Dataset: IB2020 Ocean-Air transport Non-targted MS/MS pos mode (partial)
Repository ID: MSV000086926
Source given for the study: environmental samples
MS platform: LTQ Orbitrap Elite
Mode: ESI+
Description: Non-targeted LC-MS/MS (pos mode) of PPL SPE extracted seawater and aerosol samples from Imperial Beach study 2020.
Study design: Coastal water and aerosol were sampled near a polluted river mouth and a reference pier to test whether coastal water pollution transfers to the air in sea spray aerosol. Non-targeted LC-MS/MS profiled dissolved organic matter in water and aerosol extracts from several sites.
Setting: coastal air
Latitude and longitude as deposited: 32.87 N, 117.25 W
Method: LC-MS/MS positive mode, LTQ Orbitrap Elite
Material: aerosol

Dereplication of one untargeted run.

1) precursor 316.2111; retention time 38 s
    102.0908 : 72% "C5H12NO+"
    115.0384 : 2%
    123.1163 : 20% "C9H15+"
    128.1064 : 3% "C7H14NO+"
    184.1690 : 3% "C11H22NO+"
    316.2107 : 100% "C16H30NO5+ precursor"
Identity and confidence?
Likely formula C16H29NO5 ([M+H]+, ion C16H30NO5+). Likely class: Fatty Acyls.
Possible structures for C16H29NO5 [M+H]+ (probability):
0.06 COC(=O)CCC(=O)OCCN1C(C)(C)CC(O)CC1(C)C
0.03 CC1(C)CC(OC(=O)CCCC(=O)O)CC(C)(C)N1CCO (in silico)
0.03 COC(=O)CCC(=O)OC1CC(C)(C)N(CCO)C(C)(C)C1 (in silico)
0.88 other

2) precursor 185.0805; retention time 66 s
    58.0622 : 9%
    93.0697 : 11% "C7H9+ (C2H4O4 lost)"
    97.0646 : 15% "C6H9O+ (C3H4O3 lost)"
    110.0394 : 9%
    111.0438 : 30% "C6H7O2+ (C3H6O2 lost)"
    111.0801 : 15% "C7H11O+ (C2H2O3 lost)"
    125.0591 : 42% "C7H9O2+ (C2H4O2 lost)"
    125.0958 : 14%
    129.0699 : 20%
    139.0751 : 27% "C8H11O2+ (CH2O2 lost)"
    143.0703 : 10% "C7H11O3+ (C2H2O lost)"
    143.0852 : 10%
    149.0600 : 14% "C9H9O2+ (2 H2O lost)"
    153.0543 : 23% "C8H9O3+ (CH4O lost)"
    157.0645 : 18%
    157.1013 : 25%
    159.9693 : 10%
    167.0697 : 45% "C9H11O3+ (H2O lost)"
    167.1070 : 29%
    167.1427 : 9%
    170.1084 : 11%
    185.0805 : 100% "C9H13O4+ precursor"
Annotation?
The ion is C9H13O4+.

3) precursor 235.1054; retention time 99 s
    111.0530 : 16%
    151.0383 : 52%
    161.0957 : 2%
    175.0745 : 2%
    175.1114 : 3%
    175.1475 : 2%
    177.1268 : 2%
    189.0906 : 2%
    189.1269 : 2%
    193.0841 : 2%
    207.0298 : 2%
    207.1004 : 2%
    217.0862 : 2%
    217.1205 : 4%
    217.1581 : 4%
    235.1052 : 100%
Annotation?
Not annotated.

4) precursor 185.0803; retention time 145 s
    93.0701 : 4%
    97.0643 : 17% "C6H9O+ (C3H4O3 lost)"
    99.0435 : 3%
    111.0440 : 8% "C6H7O2+ (C3H6O2 lost)"
    111.0807 : 4%
    115.0390 : 7% "C5H7O3+ (C4H6O lost)"
    121.0646 : 5% "C8H9O+ (CH2O2 + H2O lost)"
    121.1010 : 4%
    125.0593 : 100% "C7H9O2+ (C2H4O2 lost)"
    127.0387 : 9% "C6H7O3+ (C3H6O lost)"
    139.0748 : 18% "C8H11O2+ (CH2O2 lost)"
    143.0696 : 3%
    149.0593 : 6% "C9H9O2+ (2 H2O lost)"
    153.0537 : 6% "C8H9O3+ (CH4O lost)"
    157.0647 : 6%
    157.1011 : 9%
    167.0698 : 46% "C9H11O3+ (H2O lost)"
    167.1063 : 5%
    185.0807 : 48% "C9H13O4+ precursor"
Identity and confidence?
Likely formula C9H12O4 ([M+H]+, ion C9H13O4+).

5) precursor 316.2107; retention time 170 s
    102.0907 : 78% "C5H12NO+"
    115.0384 : 3%
    123.1162 : 20% "C9H15+"
    128.1064 : 4% "C7H14NO+"
    184.1688 : 3%
    316.2105 : 100% "C16H30NO5+ precursor"
What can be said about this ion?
Likely formula C16H29NO5 ([M+H]+, ion C16H30NO5+). Likely class: Fatty Acyls.
Possible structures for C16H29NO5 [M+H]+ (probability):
0.09 COC(=O)CCC(=O)OCCN1C(C)(C)CC(O)CC1(C)C
0.03 CC1(C)CC(OC(=O)CCCC(=O)O)CC(C)(C)N1CCO (in silico)
0.03 COC(=O)CCC(=O)OC1CC(C)(C)N(CCO)C(C)(C)C1 (in silico)
0.85 other

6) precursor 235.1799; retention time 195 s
    86.0960 : 100% "C5H12N+"
    111.0532 : 3%
    151.0386 : 9%
    235.1803 : 81% "C14H23N2O+ precursor"
Identity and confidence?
Likely formula C14H22N2O ([M+H]+, ion C14H23N2O+).

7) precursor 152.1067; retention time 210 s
    67.0538 : 4% "C5H7+ (C4H7NO lost)"
    79.0538 : 28% "C6H7+ (C3H7NO lost)"
    81.0694 : 7% "C6H9+ (C3H5NO lost)"
    82.0647 : 9% "C5H8N+ (C4H6O lost)"
    83.0851 : 4% "C6H11+ (C3H3NO lost)"
    93.0694 : 4% "C7H9+ (C2H5NO lost)"
    107.0851 : 28% "C8H11+ (CH3NO lost)"
    124.1116 : 100% "C8H14N+ (CO lost)"
    135.0800 : 9% "C9H11O+ (NH3 lost)"
    152.1065 : 26% "C9H14NO+ precursor"
Best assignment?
The ion is C9H14NO+.

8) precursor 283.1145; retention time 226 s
    89.0589 : 4% "C4H9O2+"
    99.0434 : 3% "C5H7O2+"
    123.0794 : 3% "C8H11O+"
    133.0849 : 2% "C6H13O3+"
    139.0732 : 8% "C6H12NaO2+"
    167.0658 : 3%
    169.0455 : 3% "C6H10NaO4+"
    177.1235 : 3% "C10H18NaO+"
    185.0257 : 3%
    195.0614 : 5% "C8H12NaO4+ (C4H8O2 lost)"
    195.0996 : 3%
    195.1349 : 13% "C10H20NaO2+ (C2O4 lost)"
    209.0776 : 31% "C9H14NaO4+ (C3H6O2 lost)"
    221.1134 : 5% "C11H18NaO3+ (CH2O3 lost)"
    223.0934 : 47% "C10H16NaO4+ (C2H4O2 lost)"
    237.1464 : 2%
    247.0933 : 2%
    247.1312 : 4%
    251.0876 : 7% "C11H16NaO5+ (CH4O lost)"
    265.1030 : 10% "C12H18NaO5+ (H2O lost)"
    265.1400 : 10%
    283.1154 : 100% "C12H20NaO6+ precursor"
Identity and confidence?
Likely formula C12H20O6 ([M+Na]+, ion C12H20NaO6+).
